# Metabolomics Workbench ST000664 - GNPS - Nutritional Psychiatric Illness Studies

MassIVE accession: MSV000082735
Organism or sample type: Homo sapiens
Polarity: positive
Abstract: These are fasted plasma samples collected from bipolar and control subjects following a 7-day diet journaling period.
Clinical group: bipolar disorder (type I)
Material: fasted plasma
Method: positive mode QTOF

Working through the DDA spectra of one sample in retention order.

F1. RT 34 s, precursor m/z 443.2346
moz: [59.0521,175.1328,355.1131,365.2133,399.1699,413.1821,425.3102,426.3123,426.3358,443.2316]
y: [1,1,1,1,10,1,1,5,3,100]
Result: Composition C28H31N2O3+; not identified further.
Peaks: 175.1328 C9H19O3+; 365.2133 C24H29O3+ (C4H2N2 lost); 399.1699 C25H23N2O3+ (C3H8 lost); 443.2316 C28H31N2O3+ precursor

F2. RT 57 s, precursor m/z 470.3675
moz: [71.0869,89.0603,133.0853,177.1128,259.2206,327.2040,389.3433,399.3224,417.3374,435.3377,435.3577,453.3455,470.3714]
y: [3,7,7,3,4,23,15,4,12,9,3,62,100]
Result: Ion C23H52NO8+, likely [M+NH4]+ of C23H48O8; structure open.
Possible structures for C23H48O8 [M+NH4]+ (probability): CCCCCCCCCOCCOCCOCCOCCOCCOCCOCCO, p=45%; something else, p=55%
Peaks: 89.0603 C4H9O2+; 133.0853 C6H13O3+; 177.1128 C8H17O4+; 327.2040 C14H31O8+; 453.3455 C23H49O8+ (NH3 lost); 470.3714 C23H52NO8+ precursor

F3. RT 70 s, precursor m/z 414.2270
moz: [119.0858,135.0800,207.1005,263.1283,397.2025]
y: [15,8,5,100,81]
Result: Ion C24H32NO5+, likely [M+NH4]+ of C24H28O5; structure open.
Peaks: 119.0858 C9H11+; 135.0800 C9H11O+; 263.1283 C15H19O4+; 397.2025 C24H29O5+ (NH3 lost)

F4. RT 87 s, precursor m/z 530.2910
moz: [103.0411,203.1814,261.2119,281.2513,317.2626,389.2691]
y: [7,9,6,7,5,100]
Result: Composition C26H45NO8P+; not identified further. Likely class: Glycerophospholipids.
Peaks: 389.2691 C24H37O4+

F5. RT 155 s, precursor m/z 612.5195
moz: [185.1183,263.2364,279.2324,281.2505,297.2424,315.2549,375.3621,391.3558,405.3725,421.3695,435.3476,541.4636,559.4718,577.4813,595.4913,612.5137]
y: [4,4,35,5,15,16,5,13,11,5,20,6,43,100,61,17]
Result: Ion C36H70NO6+, likely [M+NH4]+ of C36H66O6; structure open.
Peaks: 185.1183 C10H17O3+; 263.2364 C18H31O+; 279.2324 C18H31O2+; 297.2424 C18H33O3+; 315.2549 C18H35O4+; 375.3621 C26H47O+; 391.3558 C26H47O2+; 405.3725 C27H49O2+; 421.3695 C27H49O3+; 541.4636 C36H61O3+ (H9NO3 lost); 559.4718 C36H63O4+ (2 H2O + NH3 lost); 577.4813 C36H65O5+ (H2O + NH3 lost); 595.4913 C36H67O6+ (NH3 lost); 612.5137 C36H70NO6+ precursor

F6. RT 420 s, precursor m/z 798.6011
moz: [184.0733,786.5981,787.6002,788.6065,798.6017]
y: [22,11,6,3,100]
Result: Composition C45H85NO8P+; not identified further. Likely class: Glycerophospholipids.
Peaks: 184.0733 C5H15NO4P+; 798.6017 C45H85NO8P+ precursor

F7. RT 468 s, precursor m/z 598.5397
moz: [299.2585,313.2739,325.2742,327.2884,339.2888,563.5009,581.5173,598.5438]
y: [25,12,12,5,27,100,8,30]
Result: diacylglycerol; DG 33:1; C36H68O5; [M+NH4]+.
Peaks: 299.2585 C18H35O3+; 313.2739 C19H37O3+; 325.2742 C20H37O3+; 327.2884 C20H39O3+; 339.2888 C21H39O3+; 563.5009 C36H67O4+ (H2O + NH3 lost); 581.5173 C36H69O5+ (NH3 lost); 598.5438 C36H72NO5+ precursor

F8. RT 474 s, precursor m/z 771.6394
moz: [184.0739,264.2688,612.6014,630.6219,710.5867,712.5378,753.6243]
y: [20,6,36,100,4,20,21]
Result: Composition C44H88N2O6P+; not identified further.
Peaks: 184.0739 C5H15NO4P+; 264.2688 C18H34N+; 630.6219 C42H80NO2+; 710.5867 C42H81NO5P+ (C2H7NO lost); 753.6243 C44H86N2O5P+ (H2O lost)

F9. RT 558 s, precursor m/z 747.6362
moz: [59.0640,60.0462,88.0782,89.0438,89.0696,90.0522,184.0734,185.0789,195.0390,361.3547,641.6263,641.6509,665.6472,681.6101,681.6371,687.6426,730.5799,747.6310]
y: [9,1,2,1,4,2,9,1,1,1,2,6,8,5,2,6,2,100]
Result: sphingomyelin; SM 37:0;O2; C42H87N2O6P; [M+H]+.
Peaks: 184.0734 C5H15NO4P+; 681.6101 C41H82N2O3P+ (CH6O3 lost); 747.6310 C42H88N2O6P+ precursor

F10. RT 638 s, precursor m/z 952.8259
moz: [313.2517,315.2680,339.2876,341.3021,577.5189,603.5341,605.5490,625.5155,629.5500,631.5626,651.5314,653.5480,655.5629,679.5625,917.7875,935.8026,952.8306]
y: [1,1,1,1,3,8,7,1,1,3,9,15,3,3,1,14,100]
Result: Ion C61H110NO6+, likely [M+NH4]+ of C61H106O6; structure open.
Peaks: 313.2517 C22H33O+; 315.2680 C22H35O+; 577.5189 C37H69O4+; 603.5341 C39H71O4+; 605.5490 C39H73O4+; 629.5500 C41H73O4+; 653.5480 C43H73O4+; 935.8026 C61H107O6+ (NH3 lost); 952.8306 C61H110NO6+ precursor
